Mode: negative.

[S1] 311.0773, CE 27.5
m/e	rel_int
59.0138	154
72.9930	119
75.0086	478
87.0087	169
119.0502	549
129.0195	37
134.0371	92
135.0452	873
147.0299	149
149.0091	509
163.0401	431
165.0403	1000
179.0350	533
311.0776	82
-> Likely formula C14H16O8 ([M-H]-, ion C14H15O8-).

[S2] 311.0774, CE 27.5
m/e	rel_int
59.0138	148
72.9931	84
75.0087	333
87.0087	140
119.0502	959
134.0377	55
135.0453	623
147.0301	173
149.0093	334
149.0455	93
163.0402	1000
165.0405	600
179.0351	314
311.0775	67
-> Likely formula C14H16O8 ([M-H]-, ion C14H15O8-).

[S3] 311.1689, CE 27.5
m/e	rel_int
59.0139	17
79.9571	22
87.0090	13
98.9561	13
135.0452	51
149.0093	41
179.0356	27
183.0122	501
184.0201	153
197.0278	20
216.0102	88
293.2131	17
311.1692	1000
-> Likely formula C17H28O3S ([M-H]-, ion C17H27O3S-).
Candidates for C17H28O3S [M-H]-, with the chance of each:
- 4-undecan-3-ylbenzenesulfonic acid, CCCCCCCCC(CC)c1ccc(S(=O)(=O)O)cc1 0.13
- 4-undecan-6-ylbenzenesulfonic acid, CCCCCC(CCCCC)c1ccc(S(=O)(=O)O)cc1 0.11
- C11-LAS, CCCCCCC(CCCC)c1ccc(S(=O)(=O)O)cc1 0.07
- 4-undecan-2-ylbenzenesulfonic acid, CCCCCCCCCC(C)c1ccc(S(=O)(=O)O)cc1 0.07
- not listed 0.62

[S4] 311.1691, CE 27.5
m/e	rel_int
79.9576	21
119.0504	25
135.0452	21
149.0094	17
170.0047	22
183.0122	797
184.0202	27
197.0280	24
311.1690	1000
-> Likely formula C17H28O3S ([M-H]-, ion C17H27O3S-).
Candidates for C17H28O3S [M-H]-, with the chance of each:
- 4-undecan-3-ylbenzenesulfonic acid, CCCCCCCCC(CC)c1ccc(S(=O)(=O)O)cc1 0.13
- 4-undecan-6-ylbenzenesulfonic acid, CCCCCC(CCCCC)c1ccc(S(=O)(=O)O)cc1 0.11
- C11-LAS, CCCCCCC(CCCC)c1ccc(S(=O)(=O)O)cc1 0.07
- 4-undecan-2-ylbenzenesulfonic acid, CCCCCCCCCC(C)c1ccc(S(=O)(=O)O)cc1 0.07
- not listed 0.62

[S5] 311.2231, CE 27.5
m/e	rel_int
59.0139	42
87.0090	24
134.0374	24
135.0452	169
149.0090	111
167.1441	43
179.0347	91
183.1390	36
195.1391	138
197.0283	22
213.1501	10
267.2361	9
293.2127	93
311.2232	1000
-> Likely formula C18H32O4 ([M-H]-, ion C18H31O4-). Class: Fatty Acyls.

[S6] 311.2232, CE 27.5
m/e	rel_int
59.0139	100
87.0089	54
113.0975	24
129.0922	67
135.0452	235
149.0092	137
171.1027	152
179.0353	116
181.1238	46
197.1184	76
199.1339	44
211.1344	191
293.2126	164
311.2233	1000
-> Likely formula C18H32O4 ([M-H]-, ion C18H31O4-).
Candidates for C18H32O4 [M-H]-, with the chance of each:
- CCCCCC1OC1CC1OC1CCCCCCCC(=O)O 0.15
- not listed 0.85

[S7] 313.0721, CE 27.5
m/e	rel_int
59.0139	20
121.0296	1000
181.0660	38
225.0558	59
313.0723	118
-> Composition C17H13O6-; not identified further.

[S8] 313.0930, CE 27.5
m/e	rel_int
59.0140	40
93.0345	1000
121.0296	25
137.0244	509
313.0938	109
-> Likely formula C14H18O8 ([M-H]-, ion C14H17O8-).
Candidates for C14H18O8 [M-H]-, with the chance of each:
- COC1C(CO)OC(Oc2ccc(C(=O)O)cc2)C(O)C1O (in silico) 0.10
- COC1OC(COC(=O)c2ccccc2O)C(O)C(O)C1O 0.07
- not listed 0.83

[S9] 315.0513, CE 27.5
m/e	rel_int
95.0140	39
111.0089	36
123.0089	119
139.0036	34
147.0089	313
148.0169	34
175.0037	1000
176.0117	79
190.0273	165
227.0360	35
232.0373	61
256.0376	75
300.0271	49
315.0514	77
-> Likely formula C16H12O7 ([M-H]-, ion C16H11O7-).
Candidates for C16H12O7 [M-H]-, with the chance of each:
- COc1ccc2c(=O)c(Oc3c(O)cc(O)cc3O)coc2c1 (in silico) 0.07
- COc1ccc2c(OCc3cc(=O)c(O)co3)cc(=O)oc2c1 0.06
- COc1cc(O)c2c(c1)OC(=O)C1c3cc(O)c(O)cc3OC21 0.04
- COc1cc(-c2cc(=O)c3c(O)cc(O)cc3o2)c(O)cc1O 0.04
- not listed 0.79

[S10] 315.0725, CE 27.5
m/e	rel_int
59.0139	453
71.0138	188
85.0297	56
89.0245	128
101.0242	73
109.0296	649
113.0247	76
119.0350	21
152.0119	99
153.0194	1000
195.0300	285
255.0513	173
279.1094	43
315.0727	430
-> Composition C13H15O9-; not identified further.

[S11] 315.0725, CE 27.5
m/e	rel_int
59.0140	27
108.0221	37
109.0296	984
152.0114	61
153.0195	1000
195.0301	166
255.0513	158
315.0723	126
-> Composition C13H15O9-; not identified further. Class: Organooxygen compounds.

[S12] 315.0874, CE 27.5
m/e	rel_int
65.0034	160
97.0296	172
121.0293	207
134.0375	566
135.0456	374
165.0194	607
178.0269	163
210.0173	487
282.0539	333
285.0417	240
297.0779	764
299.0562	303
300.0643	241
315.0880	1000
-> Likely formula C17H16O6 ([M-H]-, ion C17H15O6-).

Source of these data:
Species named by the depositors: Alsophila spinulosa
Acquired on: Q Exactive
Study: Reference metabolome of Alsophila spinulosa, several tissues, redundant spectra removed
